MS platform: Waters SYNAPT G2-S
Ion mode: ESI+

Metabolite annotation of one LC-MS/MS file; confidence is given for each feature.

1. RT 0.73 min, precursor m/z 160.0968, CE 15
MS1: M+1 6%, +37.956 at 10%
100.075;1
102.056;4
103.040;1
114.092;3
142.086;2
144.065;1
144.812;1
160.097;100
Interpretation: Ion formula C7H14NO3+; adduct and structure open.
Annotated peaks: m/z 100.075 C5H10NO+ (C2H4O2 lost); m/z 102.056 C4H8NO2+ (C3H6O lost); m/z 103.040 C4H7O3+ (C3H7N lost); m/z 114.092 C6H12NO+ (CH2O2 lost); m/z 142.086 C7H12NO2+ (H2O lost); m/z 144.065 C6H10NO3+ (CH4 lost); m/z 160.097 C7H14NO3+ (precursor)

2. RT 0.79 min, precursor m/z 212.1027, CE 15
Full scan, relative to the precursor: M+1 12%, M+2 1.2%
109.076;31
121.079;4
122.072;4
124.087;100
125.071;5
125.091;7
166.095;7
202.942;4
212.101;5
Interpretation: Ion formula C9H14N3O3+; adduct and structure open. Likely class: Carboxylic acids and derivatives.
Annotated peaks: m/z 109.076 C6H9N2+; m/z 122.072 C6H8N3+ (C3H6O3 lost); m/z 124.087 C6H10N3+ (C3H4O3 lost); m/z 125.071 C6H9N2O+ (C3H5NO2 lost); m/z 212.101 C9H14N3O3+ (precursor)

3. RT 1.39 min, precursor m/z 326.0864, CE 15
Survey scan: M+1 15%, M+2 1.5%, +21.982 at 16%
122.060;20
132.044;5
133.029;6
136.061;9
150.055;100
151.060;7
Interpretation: Likely formula C14H15NO8 ([M+H]+, ion C14H16NO8+). Likely class: Organooxygen compounds.
Annotated peaks: m/z 122.060 C7H8NO+; m/z 132.044 C8H6NO+; m/z 133.029 C8H5O2+; m/z 136.061 C4H10NO4+; m/z 150.055 C8H8NO2+

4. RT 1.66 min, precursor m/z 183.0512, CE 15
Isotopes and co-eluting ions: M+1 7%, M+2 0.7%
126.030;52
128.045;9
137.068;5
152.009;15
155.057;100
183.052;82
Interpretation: Likely formula C6H6N4O3 ([M+H]+, ion C6H7N4O3+).
Annotated peaks: m/z 126.030 C4H4N3O2+ (C2H3NO lost); m/z 128.045 C4H6N3O2+ (C2HNO lost); m/z 155.057 C5H7N4O2+ (CO lost); m/z 183.052 C6H7N4O3+ (precursor)
Ranked candidates for C6H6N4O3 [M+H]+: 1-methyluric acid, Cn1c(=O)[nH]c2[nH]c(=O)[nH]c2c1=O: 44%; CN1C(=O)NC(=N)C(=NC=O)C1=O: 13%; 2-methoxy-7,9-dihydro-1H-purine-6,8-dione, COc1nc2[nH]c(=O)[nH]c2c(=O)[nH]1: 5%; none of these: 38%

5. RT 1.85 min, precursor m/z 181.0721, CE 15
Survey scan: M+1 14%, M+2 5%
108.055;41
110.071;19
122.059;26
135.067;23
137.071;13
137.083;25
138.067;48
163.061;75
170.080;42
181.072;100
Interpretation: Likely formula C7H8N4O2 ([M+H]+, ion C7H9N4O2+).
Annotated peaks: m/z 108.055 C5H6N3+ (C2H3NO2 lost); m/z 110.071 C5H8N3+ (C2HNO2 lost); m/z 135.067 C6H7N4+ (CH2O2 lost); m/z 137.083 C6H9N4+ (CO2 lost); m/z 138.067 C6H8N3O+ (HNCO lost); m/z 163.061 C7H7N4O+ (H2O lost); m/z 181.072 C7H9N4O2+ (precursor)
Ranked candidates for C7H8N4O2 [M+H]+: Theobromine, Cn1cnc2c1c(=O)[nH]c(=O)n2C: 23%; none of these: 77%

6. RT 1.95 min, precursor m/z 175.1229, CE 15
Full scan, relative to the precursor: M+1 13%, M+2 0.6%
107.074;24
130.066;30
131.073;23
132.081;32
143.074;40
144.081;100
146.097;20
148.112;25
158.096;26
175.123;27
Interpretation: Likely formula C11H14N2 ([M+H]+, ion C11H15N2+).
Annotated peaks: m/z 130.066 C9H8N+ (C2H7N lost); m/z 132.081 C9H10N+ (C2H5N lost); m/z 144.081 C10H10N+ (CH5N lost); m/z 146.097 C10H12N+ (CH3N lost); m/z 148.112 C10H14N+ (HCN lost); m/z 158.096 C11H12N+ (NH3 lost); m/z 175.123 C11H15N2+ (precursor)

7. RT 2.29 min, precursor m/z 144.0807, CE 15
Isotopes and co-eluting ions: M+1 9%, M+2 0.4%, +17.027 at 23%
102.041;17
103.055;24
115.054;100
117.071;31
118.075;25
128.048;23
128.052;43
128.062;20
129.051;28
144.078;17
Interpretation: Ion formula C10H10N+; adduct and structure open.
Annotated peaks: m/z 103.055 C8H7+ (C2H3N lost); m/z 115.054 C9H7+ (CH3N lost); m/z 117.071 C9H9+ (HCN lost); m/z 128.048 C9H6N+ (CH4 lost)

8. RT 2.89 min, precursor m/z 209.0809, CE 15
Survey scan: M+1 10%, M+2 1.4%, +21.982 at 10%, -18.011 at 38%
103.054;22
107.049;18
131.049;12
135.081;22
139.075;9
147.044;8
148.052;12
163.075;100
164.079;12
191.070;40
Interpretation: Likely formula C11H12O4 ([M+H]+, ion C11H13O4+). Likely class: Benzopyrans.
Annotated peaks: m/z 103.054 C8H7+; m/z 107.049 C7H7O+; m/z 131.049 C9H7O+ (C2H6O3 lost); m/z 135.081 C9H11O+ (C2H2O3 lost); m/z 139.075 C8H11O2+ (C3H2O2 lost); m/z 147.044 C9H7O2+ (C2H6O2 lost); m/z 163.075 C10H11O2+ (CH2O2 lost); m/z 191.070 C11H11O3+ (H2O lost)
Ranked candidates for C11H12O4 [M+H]+: 6-Methoxymellein, COc1cc(O)c2c(c1)CC(C)OC2=O: 6%; 8-hydroxy-6-methoxy-5-methyl-3,4-dihydroisochromen-1-one, COc1cc(O)c2c(c1C)CCOC2=O: 4%; none of these: 90%

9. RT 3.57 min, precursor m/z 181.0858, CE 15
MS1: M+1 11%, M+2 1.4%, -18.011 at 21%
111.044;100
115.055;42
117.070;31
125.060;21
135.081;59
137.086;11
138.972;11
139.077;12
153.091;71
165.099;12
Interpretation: Likely formula C10H12O3 ([M+H]+, ion C10H13O3+).
Annotated peaks: m/z 111.044 C6H7O2+ (C4H6O lost); m/z 115.055 C9H7+ (CH6O3 lost); m/z 117.070 C9H9+ (CH2O2 + H2O lost); m/z 125.060 C7H9O2+ (C3H4O lost); m/z 135.081 C9H11O+ (CH2O2 lost); m/z 153.091 C9H13O2+ (CO lost)

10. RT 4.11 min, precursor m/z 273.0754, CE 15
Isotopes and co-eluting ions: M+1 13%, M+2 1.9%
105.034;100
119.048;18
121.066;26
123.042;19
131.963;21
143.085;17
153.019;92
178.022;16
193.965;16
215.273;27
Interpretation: Ion formula C15H13O5+; adduct and structure open.
Annotated peaks: m/z 105.034 C7H5O+; m/z 119.048 C8H7O+; m/z 121.066 C8H9O+; m/z 143.085 C11H11+; m/z 153.019 C7H5O4+
Ranked candidates for C15H12O5 [M+H]+: naringenin, O=C1CC(c2ccc(O)cc2)Oc2cc(O)cc(O)c21: 10%; Naringenin chalcone, O=C(C=Cc1ccc(O)cc1)c1c(O)cc(O)cc1O: 3%; none of these: 87%

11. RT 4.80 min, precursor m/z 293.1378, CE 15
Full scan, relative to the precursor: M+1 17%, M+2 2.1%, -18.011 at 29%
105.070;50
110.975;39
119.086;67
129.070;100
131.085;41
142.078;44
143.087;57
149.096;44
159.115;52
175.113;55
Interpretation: Ion formula C16H21O5+; adduct and structure open.
Annotated peaks: m/z 105.070 C8H9+; m/z 119.086 C9H11+; m/z 129.070 C10H9+; m/z 131.085 C10H11+; m/z 149.096 C10H13O+; m/z 175.113 C12H15O+

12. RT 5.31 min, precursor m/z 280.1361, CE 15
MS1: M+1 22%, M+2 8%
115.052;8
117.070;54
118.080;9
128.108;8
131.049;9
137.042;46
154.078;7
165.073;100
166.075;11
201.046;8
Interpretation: Ion formula C15H22NO2S+; adduct and structure open.
Annotated peaks: m/z 117.070 C9H9+; m/z 128.108 C7H14NO+; m/z 131.049 C9H7O+; m/z 137.042 C8H9S+; m/z 165.073 C10H13S+

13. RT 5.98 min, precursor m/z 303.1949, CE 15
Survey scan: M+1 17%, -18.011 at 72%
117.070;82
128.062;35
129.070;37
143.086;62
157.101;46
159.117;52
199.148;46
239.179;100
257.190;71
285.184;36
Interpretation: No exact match. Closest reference: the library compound, CC1C(=O)CC2C3CCC(C(=O)O)C12CC3(C)CO ([M+H-H2O]+ 249.1485), shifted by +54.0470 (+C4H6). That gives C19H27O3+. The scaffold is a hypothesis.
Annotated peaks: m/z 117.070 C9H9+; m/z 129.070 C10H9+; m/z 143.086 C11H11+; m/z 157.101 C12H13+; m/z 159.117 C12H15+; m/z 199.148 C15H19+; m/z 239.179 C18H23+ (CH2O2 + H2O lost); m/z 257.190 C18H25O+ (CH2O2 lost); m/z 285.184 C19H25O2+ (H2O lost)

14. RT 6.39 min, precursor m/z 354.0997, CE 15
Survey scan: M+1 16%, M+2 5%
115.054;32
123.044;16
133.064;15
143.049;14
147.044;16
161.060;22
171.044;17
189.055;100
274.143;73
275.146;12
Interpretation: Likely formula C16H19NO6S ([M+H]+, ion C16H20NO6S+).
Annotated peaks: m/z 115.054 C9H7+; m/z 123.044 C7H7O2+; m/z 133.064 C9H9O+; m/z 143.049 C10H7O+; m/z 147.044 C9H7O2+; m/z 161.060 C10H9O2+; m/z 171.044 C11H7O2+; m/z 189.055 C11H9O3+; m/z 274.143 C16H20NO3+ (SO3 lost)
Ranked candidates for C16H19NO6S [M+H]+: O=C(C=CC=Cc1ccc(O)c(OS(=O)(=O)O)c1)N1CCCCC1 (in silico): 8%; O=C(C=CC=Cc1ccc(OS(=O)(=O)O)c(O)c1)N1CCCCC1 (in silico): 7%; none of these: 85%

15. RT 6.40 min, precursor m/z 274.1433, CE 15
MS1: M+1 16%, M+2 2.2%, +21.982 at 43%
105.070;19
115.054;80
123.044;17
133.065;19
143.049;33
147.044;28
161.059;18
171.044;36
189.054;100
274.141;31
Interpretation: Ion formula C16H20NO3+; adduct and structure open. Possibly an in-source product of 14.
Annotated peaks: m/z 105.070 C8H9+; m/z 115.054 C9H7+; m/z 123.044 C7H7O2+; m/z 133.065 C9H9O+; m/z 143.049 C10H7O+; m/z 147.044 C9H7O2+; m/z 161.059 C10H9O2+; m/z 171.044 C11H7O2+; m/z 189.054 C11H9O3+ (C5H11N lost); m/z 274.141 C16H20NO3+ (precursor)

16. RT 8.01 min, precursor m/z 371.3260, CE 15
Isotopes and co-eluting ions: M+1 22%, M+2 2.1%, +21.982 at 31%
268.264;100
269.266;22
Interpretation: Ion formula C21H43N2O3+; adduct and structure open. Likely class: Carboxylic acids and derivatives.
Annotated peaks: m/z 268.264 C17H34NO+

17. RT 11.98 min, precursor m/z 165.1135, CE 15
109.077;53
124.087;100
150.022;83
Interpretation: Ion formula C8H13N4+; adduct and structure open.
Annotated peaks: m/z 109.077 C6H9N2+ (C2H4N2 lost); m/z 124.087 C6H10N3+ (C2H3N lost)
